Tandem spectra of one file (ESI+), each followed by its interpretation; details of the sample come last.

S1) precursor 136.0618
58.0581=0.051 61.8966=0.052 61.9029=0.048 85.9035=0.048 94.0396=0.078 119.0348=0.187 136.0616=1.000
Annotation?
The ion is C5H6N5+. Class: Imidazopyrimidines. Confidence 1.00. Observed at 11.3 min.
Peak assignments: 136.0616 = C5H6N5+ precursor | 119.0348 = C5H3N4+ | 94.0396 = C4H4N3+

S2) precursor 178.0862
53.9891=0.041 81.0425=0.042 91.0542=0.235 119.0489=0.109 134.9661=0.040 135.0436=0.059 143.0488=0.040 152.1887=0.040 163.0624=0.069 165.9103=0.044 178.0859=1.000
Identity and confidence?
The ion is C10H12NO2+. Confidence 0.99. Observed at 11.3 min.
Peak assignments: 178.0859 = C10H12NO2+ precursor | 163.0624 = C9H9NO2+• | 143.0488 = C10H7O+ | 135.0436 = C8H7O2+ | 119.0489 = C8H7O+ | 91.0542 = C7H7+

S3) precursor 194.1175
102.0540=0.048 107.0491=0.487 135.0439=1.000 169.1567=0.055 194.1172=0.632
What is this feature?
The ion is C11H16NO2+. Confidence 0.99. Observed at 11.3 min.
Peak assignments: 194.1172 = C11H16NO2+ precursor | 135.0439 = C8H7O2+ | 107.0491 = C7H7O+

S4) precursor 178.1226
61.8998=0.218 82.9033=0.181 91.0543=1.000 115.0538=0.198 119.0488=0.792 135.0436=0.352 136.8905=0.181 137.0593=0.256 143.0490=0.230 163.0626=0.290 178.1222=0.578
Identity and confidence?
The ion is C11H16NO+. Confidence 0.98. Observed at 11.3 min.
Peak assignments: 178.1222 = C11H16NO+ precursor | 119.0488 = C8H7O+ | 115.0538 = C9H7+ | 91.0543 = C7H7+

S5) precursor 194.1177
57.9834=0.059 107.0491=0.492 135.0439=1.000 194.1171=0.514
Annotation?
The ion is C11H16NO2+. Confidence 0.99. Observed at 11.4 min.
Peak assignments: 194.1171 = C11H16NO2+ precursor | 135.0439 = C8H7O2+ | 107.0491 = C7H7O+

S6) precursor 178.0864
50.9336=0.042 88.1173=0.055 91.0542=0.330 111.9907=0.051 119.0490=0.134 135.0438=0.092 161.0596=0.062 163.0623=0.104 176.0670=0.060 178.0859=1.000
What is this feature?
The ion is C10H12NO2+. Confidence 0.99. Observed at 11.4 min.
Peak assignments: 178.0859 = C10H12NO2+ precursor | 163.0623 = C9H9NO2+• | 161.0596 = C10H9O2+ | 135.0438 = C8H7O2+ | 119.0490 = C8H7O+ | 91.0542 = C7H7+

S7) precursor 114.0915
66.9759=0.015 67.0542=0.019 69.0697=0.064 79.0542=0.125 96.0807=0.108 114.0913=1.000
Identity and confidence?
The ion is C6H12NO+. Confidence 1.00. Observed at 11.4 min.
Peak assignments: 114.0913 = C6H12NO+ precursor | 96.0807 = C6H10N+ | 79.0542 = C6H7+ | 69.0697 = C5H9+ | 67.0542 = C5H7+

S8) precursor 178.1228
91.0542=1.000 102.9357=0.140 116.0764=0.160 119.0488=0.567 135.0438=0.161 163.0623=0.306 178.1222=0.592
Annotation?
The ion is C11H16NO+. Confidence 0.99. Observed at 11.4 min.
Peak assignments: 178.1222 = C11H16NO+ precursor | 119.0488 = C8H7O+ | 91.0542 = C7H7+

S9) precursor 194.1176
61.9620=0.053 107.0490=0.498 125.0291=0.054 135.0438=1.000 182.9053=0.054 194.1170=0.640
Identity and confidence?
The ion is C11H16NO2+. Confidence 1.00. Observed at 11.4 min.
Peak assignments: 194.1170 = C11H16NO2+ precursor | 135.0438 = C8H7O2+ | 107.0490 = C7H7O+

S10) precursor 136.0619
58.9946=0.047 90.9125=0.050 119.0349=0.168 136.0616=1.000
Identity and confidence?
The ion is C5H6N5+. Confidence 1.00. Observed at 11.4 min.
Peak assignments: 136.0616 = C5H6N5+ precursor | 119.0349 = C5H3N4+

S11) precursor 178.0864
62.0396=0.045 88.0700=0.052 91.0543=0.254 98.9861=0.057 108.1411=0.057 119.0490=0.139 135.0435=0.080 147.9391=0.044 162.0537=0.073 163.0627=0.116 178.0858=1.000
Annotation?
The ion is C10H12NO2+. Confidence 0.99. Observed at 11.4 min.
Peak assignments: 178.0858 = C10H12NO2+ precursor | 163.0627 = C9H9NO2+• | 135.0435 = C8H7O2+ | 119.0490 = C8H7O+ | 91.0543 = C7H7+

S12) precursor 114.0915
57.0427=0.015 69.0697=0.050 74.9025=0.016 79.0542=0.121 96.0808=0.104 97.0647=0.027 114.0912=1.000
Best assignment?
The ion is C6H12NO+. Confidence 1.00. Observed at 11.5 min.
Peak assignments: 114.0912 = C6H12NO+ precursor | 97.0647 = C6H9O+ | 96.0808 = C6H10N+ | 79.0542 = C6H7+ | 69.0697 = C5H9+

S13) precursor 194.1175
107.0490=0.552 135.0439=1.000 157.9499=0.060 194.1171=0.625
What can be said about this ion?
The ion is C11H16NO2+. Confidence 0.99. Observed at 11.5 min.
Peak assignments: 194.1171 = C11H16NO2+ precursor | 135.0439 = C8H7O2+ | 107.0490 = C7H7O+

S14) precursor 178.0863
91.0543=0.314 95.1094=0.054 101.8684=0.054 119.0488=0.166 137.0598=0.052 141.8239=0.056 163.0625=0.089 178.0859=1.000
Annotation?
The ion is C10H12NO2+. Confidence 0.99. Observed at 11.5 min.
Peak assignments: 178.0859 = C10H12NO2+ precursor | 163.0625 = C9H9NO2+• | 137.0598 = C8H9O2+ | 119.0488 = C8H7O+ | 91.0543 = C7H7+

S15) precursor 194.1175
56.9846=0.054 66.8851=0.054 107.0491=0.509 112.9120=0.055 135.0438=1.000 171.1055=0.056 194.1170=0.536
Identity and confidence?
The ion is C11H16NO2+. Confidence 0.98. Observed at 11.6 min.
Peak assignments: 194.1170 = C11H16NO2+ precursor | 135.0438 = C8H7O2+ | 107.0491 = C7H7O+

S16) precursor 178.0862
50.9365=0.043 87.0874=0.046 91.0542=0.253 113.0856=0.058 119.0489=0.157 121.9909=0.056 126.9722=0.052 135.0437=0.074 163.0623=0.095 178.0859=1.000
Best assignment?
The ion is C10H12NO2+. Confidence 0.99. Observed at 11.6 min.
Peak assignments: 178.0859 = C10H12NO2+ precursor | 163.0623 = C9H9NO2+• | 135.0437 = C8H7O2+ | 119.0489 = C8H7O+ | 91.0542 = C7H7+

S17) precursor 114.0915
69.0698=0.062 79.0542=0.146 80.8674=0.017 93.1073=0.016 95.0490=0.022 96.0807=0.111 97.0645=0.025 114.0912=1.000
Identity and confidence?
The ion is C6H12NO+. Confidence 1.00. Observed at 11.6 min.
Peak assignments: 114.0912 = C6H12NO+ precursor | 97.0645 = C6H9O+ | 96.0807 = C6H10N+ | 79.0542 = C6H7+ | 69.0698 = C5H9+

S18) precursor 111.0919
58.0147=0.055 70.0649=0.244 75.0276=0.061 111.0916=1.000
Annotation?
The ion is C6H11N2+. Confidence 0.98. Observed at 11.7 min.
Peak assignments: 111.0916 = C6H11N2+ precursor | 70.0649 = C4H8N+

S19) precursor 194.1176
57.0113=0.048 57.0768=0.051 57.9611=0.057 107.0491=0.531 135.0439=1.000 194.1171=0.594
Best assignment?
The ion is C11H16NO2+. Confidence 1.00. Observed at 11.7 min.
Peak assignments: 194.1171 = C11H16NO2+ precursor | 135.0439 = C8H7O2+ | 107.0491 = C7H7O+

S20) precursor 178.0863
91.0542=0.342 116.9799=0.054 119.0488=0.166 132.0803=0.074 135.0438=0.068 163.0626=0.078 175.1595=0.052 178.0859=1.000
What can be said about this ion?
The ion is C10H12NO2+. Confidence 0.99. Observed at 11.7 min.
Peak assignments: 178.0859 = C10H12NO2+ precursor | 163.0626 = C9H9NO2+• | 135.0438 = C8H7O2+ | 132.0803 = C9H10N+ | 119.0488 = C8H7O+ | 91.0542 = C7H7+

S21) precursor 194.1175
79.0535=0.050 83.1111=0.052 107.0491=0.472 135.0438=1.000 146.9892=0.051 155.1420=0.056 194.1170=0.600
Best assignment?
The ion is C11H16NO2+. Confidence 1.00. Observed at 11.8 min.
Peak assignments: 194.1170 = C11H16NO2+ precursor | 135.0438 = C8H7O2+ | 107.0491 = C7H7O+ | 79.0535 = C6H7+
Chance of each structure: (4-carboxyphenyl)methyl-trimethylazanium, C[N+](C)(C)Cc1ccc(C(=O)O)cc1 as [M]+, p=0.14 | 2-phenyl-2-(trimethylazaniumyl)acetate, C[N+](C)(C)C(C(=O)[O-])c1ccccc1 as [M+H]+, p=0.03 | C[N+](C)(C)CC(=O)c1ccc(O)cc1 as [M]+ (in silico), p=0.03 | something else, p=0.80

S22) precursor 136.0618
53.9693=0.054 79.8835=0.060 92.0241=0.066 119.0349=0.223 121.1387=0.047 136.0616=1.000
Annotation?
The ion is C5H6N5+. Confidence 1.00. Observed at 11.8 min.
Peak assignments: 136.0616 = C5H6N5+ precursor | 119.0349 = C5H3N4+ | 92.0241 = C4H2N3+

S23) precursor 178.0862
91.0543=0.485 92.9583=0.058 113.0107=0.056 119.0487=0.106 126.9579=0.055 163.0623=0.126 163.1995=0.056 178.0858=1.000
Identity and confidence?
The ion is C10H12NO2+. Confidence 0.99. Observed at 11.8 min.
Peak assignments: 178.0858 = C10H12NO2+ precursor | 163.0623 = C9H9NO2+• | 119.0487 = C8H7O+ | 91.0543 = C7H7+

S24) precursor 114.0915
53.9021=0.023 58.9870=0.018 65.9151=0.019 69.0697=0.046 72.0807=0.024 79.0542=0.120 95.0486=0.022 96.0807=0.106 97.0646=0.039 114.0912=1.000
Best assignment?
The ion is C6H12NO+. Confidence 1.00. Observed at 11.8 min.
Peak assignments: 114.0912 = C6H12NO+ precursor | 97.0646 = C6H9O+ | 96.0807 = C6H10N+ | 79.0542 = C6H7+ | 72.0807 = C4H10N+ | 69.0697 = C5H9+

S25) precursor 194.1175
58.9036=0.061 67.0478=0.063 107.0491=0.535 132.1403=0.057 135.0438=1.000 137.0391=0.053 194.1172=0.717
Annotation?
The ion is C11H16NO2+. Confidence 0.99. Observed at 11.9 min.
Peak assignments: 194.1172 = C11H16NO2+ precursor | 135.0438 = C8H7O2+ | 107.0491 = C7H7O+

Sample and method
Acquired on: Thermo Fusion
Run type: standard
Material: metabolite standards
Method: positive ion mode
Title: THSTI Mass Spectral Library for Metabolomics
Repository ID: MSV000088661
